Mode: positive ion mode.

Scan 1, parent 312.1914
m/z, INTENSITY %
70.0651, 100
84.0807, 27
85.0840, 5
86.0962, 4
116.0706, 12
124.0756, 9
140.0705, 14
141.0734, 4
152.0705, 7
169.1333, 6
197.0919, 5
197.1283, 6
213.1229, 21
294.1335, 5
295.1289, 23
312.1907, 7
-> Ion C15H26N3O4+, likely [M+H]+ of C15H25N3O4; structure open. RT 3.3 min.
Annotated peaks: m/z 70.0651 C4H8N+; m/z 84.0807 C5H10N+; m/z 86.0962 C5H12N+; m/z 116.0706 C5H10NO2+; m/z 124.0756 C7H10NO+; m/z 140.0705 C7H10NO2+; m/z 152.0705 C8H10NO2+; m/z 169.1333 C9H17N2O+; m/z 197.0919 C9H13N2O3+; m/z 197.1283 C10H17N2O2+; m/z 213.1229 C10H17N2O3+ (loss of C5H9NO); m/z 312.1907 C15H26N3O4+ (precursor)
Possible structures for C15H25N3O4 [M+H]+ (probability): NCCCCC(=O)N1CCCC1C(=O)N1CCCC1C(=O)O (in silico) 0.16; Val-pro-pro, CC(C)C(N)C(=O)N1CCCC1C(=O)N1CCCC1C(=O)O 0.08; none of these 0.76

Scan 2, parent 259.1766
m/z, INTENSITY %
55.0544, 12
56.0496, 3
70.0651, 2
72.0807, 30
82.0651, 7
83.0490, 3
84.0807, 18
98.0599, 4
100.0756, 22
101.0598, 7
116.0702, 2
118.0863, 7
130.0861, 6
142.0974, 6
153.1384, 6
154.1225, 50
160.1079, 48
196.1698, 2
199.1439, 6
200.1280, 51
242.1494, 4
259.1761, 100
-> Ion C11H23N4O3+, likely [M+H]+ of C11H22N4O3; structure open. Class: Carboxylic acids and derivatives. RT 3.3 min.
Annotated peaks: m/z 55.0544 C4H7+; m/z 56.0496 C3H6N+; m/z 70.0651 C4H8N+; m/z 72.0807 C4H10N+; m/z 82.0651 C5H8N+; m/z 83.0490 C5H7O+; m/z 84.0807 C5H10N+; m/z 98.0599 C5H8NO+; m/z 100.0756 C5H10NO+; m/z 101.0598 C5H9O2+; m/z 116.0702 C5H10NO2+; m/z 118.0863 C5H12NO2+; m/z 130.0861 C6H12NO2+; m/z 142.0974 C6H12N3O+; m/z 153.1384 C9H17N2+; m/z 154.1225 C9H16NO+; m/z 160.1079 C6H14N3O2+ (loss of C5H9NO); m/z 199.1439 C10H19N2O2+ (loss of CH4N2O); m/z 200.1280 C10H18NO3+ (loss of CH5N3); m/z 242.1494 C11H20N3O3+ (loss of NH3); m/z 259.1761 C11H23N4O3+ (precursor)
Possible structures for C11H22N4O3 [M+H]+ (probability): CC(C)C(NC(=O)CCCCNC(=N)N)C(=O)O (in silico) 0.18; 5-[5-(diaminomethylideneamino)pentanoylamino]pentanoic acid, NC(N)=NCCCCC(=O)NCCCCC(=O)O 0.04; none of these 0.78

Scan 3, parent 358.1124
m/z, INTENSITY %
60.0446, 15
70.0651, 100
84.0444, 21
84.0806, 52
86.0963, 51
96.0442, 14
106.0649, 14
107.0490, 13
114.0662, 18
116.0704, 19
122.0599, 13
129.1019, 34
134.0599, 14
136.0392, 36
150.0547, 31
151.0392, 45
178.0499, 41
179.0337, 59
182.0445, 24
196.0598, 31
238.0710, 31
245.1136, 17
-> Composition C15H20NO9+; not identified further. RT 3.3 min.
Annotated peaks: m/z 60.0446 C2H6NO+; m/z 70.0651 C4H8N+; m/z 84.0444 C4H6NO+; m/z 84.0806 C5H10N+; m/z 86.0963 C5H12N+; m/z 96.0442 C5H6NO+; m/z 106.0649 C7H8N+; m/z 107.0490 C7H7O+; m/z 116.0704 C5H10NO2+; m/z 122.0599 C7H8NO+; m/z 134.0599 C8H8NO+; m/z 136.0392 C7H6NO2+; m/z 150.0547 C8H8NO2+; m/z 151.0392 C8H7O3+; m/z 178.0499 C9H8NO3+; m/z 179.0337 C9H7O4+; m/z 182.0445 C8H8NO4+; m/z 196.0598 C9H10NO4+; m/z 238.0710 C11H12NO5+
Possible structures (probability): CC(=O)OCC(O)C(OC(C)=O)C1OC(C(=O)O)=CC2OC(C)=NC21 as [M+H]+ 0.07; CC(=O)NC1C(OC(C)=O)CC2(O)OC1C(C(O)COC(C)=O)OC2=O as [M+H-H2O]+ 0.03; none of these 0.90

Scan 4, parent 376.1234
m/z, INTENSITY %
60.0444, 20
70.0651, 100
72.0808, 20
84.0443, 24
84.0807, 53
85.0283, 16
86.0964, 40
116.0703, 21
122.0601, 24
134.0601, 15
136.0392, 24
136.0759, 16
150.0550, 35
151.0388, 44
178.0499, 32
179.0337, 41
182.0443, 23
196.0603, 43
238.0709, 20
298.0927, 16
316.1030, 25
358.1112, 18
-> Ion C15H22NO10+, likely [M+H]+ of C15H21NO10; structure open. RT 3.3 min.
Annotated peaks: m/z 60.0444 C2H6NO+; m/z 70.0651 C4H8N+; m/z 72.0808 C4H10N+; m/z 84.0443 C4H6NO+; m/z 84.0807 C5H10N+; m/z 85.0283 C4H5O2+; m/z 86.0964 C5H12N+; m/z 116.0703 C5H10NO2+; m/z 122.0601 C7H8NO+; m/z 134.0601 C8H8NO+; m/z 136.0392 C7H6NO2+; m/z 136.0759 C8H10NO+; m/z 150.0550 C8H8NO2+; m/z 151.0388 C8H7O3+; m/z 178.0499 C9H8NO3+; m/z 179.0337 C9H7O4+; m/z 182.0443 C8H8NO4+; m/z 196.0603 C9H10NO4+; m/z 238.0709 C11H12NO5+; m/z 298.0927 C13H16NO7+ (loss of C2H6O3); m/z 316.1030 C13H18NO8+ (loss of C2H4O2); m/z 358.1112 C15H20NO9+ (loss of H2O)
Possible structures (probability): CC(=O)NC1C(O)CC(O)(C(=O)O)OC1C(OC(C)=O)C(O)COC(C)=O as [M+H-H2O]+ 0.06; CC(=O)NC1C(OC(C)=O)CC2(O)OC1C(C(O)COC(C)=O)OC2=O as [M+H]+ 0.06; CC(=O)NC1C(O)C=C(C(=O)O)OC1C(OC(C)=O)C(O)COC(C)=O as [M+H]+ (in silico) 0.03; none of these 0.85

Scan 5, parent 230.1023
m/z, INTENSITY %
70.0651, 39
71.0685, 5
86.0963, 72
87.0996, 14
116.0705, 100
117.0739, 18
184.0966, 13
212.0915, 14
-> Ion C10H16NO5+, likely [M+H]+ of C10H15NO5; structure open. RT 3.4 min.
Annotated peaks: m/z 70.0651 C4H8N+; m/z 86.0963 C5H12N+; m/z 116.0705 C5H10NO2+; m/z 184.0966 C9H14NO3+ (loss of CH2O2); m/z 212.0915 C10H14NO4+ (loss of H2O)
Possible structures for C10H15NO5 [M+H]+ (probability): 1-(4-carboxybutanoyl)pyrrolidine-2-carboxylic acid, O=C(O)CCCC(=O)N1CCCC1C(=O)O 0.16; CC(CC(=O)O)C(=O)N1CCCC1C(=O)O 0.16; 1-[(3R)-3-carboxybutanoyl]pyrrolidine-2-carboxylic acid, CC(CC(=O)N1CCCC1C(=O)O)C(=O)O 0.16; none of these 0.52

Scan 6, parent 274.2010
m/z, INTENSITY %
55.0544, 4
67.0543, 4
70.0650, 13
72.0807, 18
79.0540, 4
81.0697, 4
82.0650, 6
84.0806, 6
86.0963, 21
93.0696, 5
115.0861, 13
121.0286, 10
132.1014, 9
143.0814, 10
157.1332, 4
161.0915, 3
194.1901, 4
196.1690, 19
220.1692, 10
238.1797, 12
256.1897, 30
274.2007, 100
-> Ion C14H28NO4+, likely [M+H]+ of C14H27NO4; structure open. RT 3.4 min.
Annotated peaks: m/z 55.0544 C4H7+; m/z 67.0543 C5H7+; m/z 70.0650 C4H8N+; m/z 72.0807 C4H10N+; m/z 79.0540 C6H7+; m/z 81.0697 C6H9+; m/z 82.0650 C5H8N+; m/z 84.0806 C5H10N+; m/z 86.0963 C5H12N+; m/z 93.0696 C7H9+; m/z 121.0286 C7H5O2+; m/z 132.1014 C6H14NO2+; m/z 194.1901 C13H24N+ (loss of CH4O4); m/z 196.1690 C12H22NO+ (loss of C2H6O3); m/z 220.1692 C14H22NO+ (loss of 3 H2O); m/z 238.1797 C14H24NO2+ (loss of 2 H2O); m/z 256.1897 C14H26NO3+ (loss of H2O); m/z 274.2007 C14H28NO4+ (precursor)

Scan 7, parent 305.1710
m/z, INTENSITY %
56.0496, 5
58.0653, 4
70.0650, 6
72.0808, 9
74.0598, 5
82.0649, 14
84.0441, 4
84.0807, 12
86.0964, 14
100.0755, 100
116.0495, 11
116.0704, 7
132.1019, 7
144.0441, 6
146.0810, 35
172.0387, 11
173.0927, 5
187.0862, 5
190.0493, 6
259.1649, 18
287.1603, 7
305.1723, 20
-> Ion C13H25N2O6+, likely [M+H]+ of C13H24N2O6; structure open. RT 3.4 min.
Annotated peaks: m/z 56.0496 C3H6N+; m/z 58.0653 C3H8N+; m/z 70.0650 C4H8N+; m/z 72.0808 C4H10N+; m/z 74.0598 C3H8NO+; m/z 82.0649 C5H8N+; m/z 84.0441 C4H6NO+; m/z 84.0807 C5H10N+; m/z 86.0964 C5H12N+; m/z 100.0755 C5H10NO+; m/z 116.0495 C8H6N+; m/z 116.0704 C5H10NO2+; m/z 132.1019 C6H14NO2+; m/z 144.0441 C9H6NO+; m/z 146.0810 C6H12NO3+; m/z 173.0927 C7H13N2O3+; m/z 187.0862 C11H11N2O+; m/z 259.1649 C12H23N2O4+ (loss of CH2O2); m/z 287.1603 C13H23N2O5+ (loss of H2O); m/z 305.1723 C13H25N2O6+ (precursor)
Possible structures for C13H24N2O6 [M+H]+ (probability): CCC(C)C(NC(=O)C(NC(C)C(=O)O)C(C)O)C(=O)O (in silico) 0.05; CCC(C)C(NC(=O)C(C)NC(C(=O)O)C(C)O)C(=O)O (in silico) 0.05; none of these 0.90

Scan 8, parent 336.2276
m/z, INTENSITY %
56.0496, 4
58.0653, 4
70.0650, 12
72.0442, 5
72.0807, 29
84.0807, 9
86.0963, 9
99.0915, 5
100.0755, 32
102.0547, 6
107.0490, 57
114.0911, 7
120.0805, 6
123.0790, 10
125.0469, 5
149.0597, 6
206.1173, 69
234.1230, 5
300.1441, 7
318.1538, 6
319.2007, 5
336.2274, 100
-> Ion C18H30N3O3+, likely [M+H]+ of C18H29N3O3; structure open. RT 3.4 min.
Annotated peaks: m/z 56.0496 C3H6N+; m/z 58.0653 C3H8N+; m/z 70.0650 C4H8N+; m/z 72.0442 C3H6NO+; m/z 72.0807 C4H10N+; m/z 84.0807 C5H10N+; m/z 86.0963 C5H12N+; m/z 99.0915 C5H11N2+; m/z 100.0755 C5H10NO+; m/z 102.0547 C4H8NO2+; m/z 107.0490 C7H7O+; m/z 114.0911 C6H12NO+; m/z 120.0805 C8H10N+; m/z 123.0790 C6H9N3+•; m/z 149.0597 C9H9O2+; m/z 206.1173 C12H16NO2+; m/z 234.1230 C12H16N3O2+; m/z 319.2007 C18H27N2O3+ (loss of NH3); m/z 336.2274 C18H30N3O3+ (precursor)
Possible structures for C18H29N3O3 [M+H]+ (probability): CC(=O)NCCCCNCCCNC(=O)CCc1ccc(O)cc1 (in silico) 0.20; CC(=O)NCCCNCCCCNC(=O)CCc1ccc(O)cc1 (in silico) 0.03; none of these 0.77

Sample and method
Organism: Mus musculus
MS platform: Q Exactive
Material: feces
Genotype: wild type
Extract: 70% methanol
Title: BAAT knockout mouse metabolome
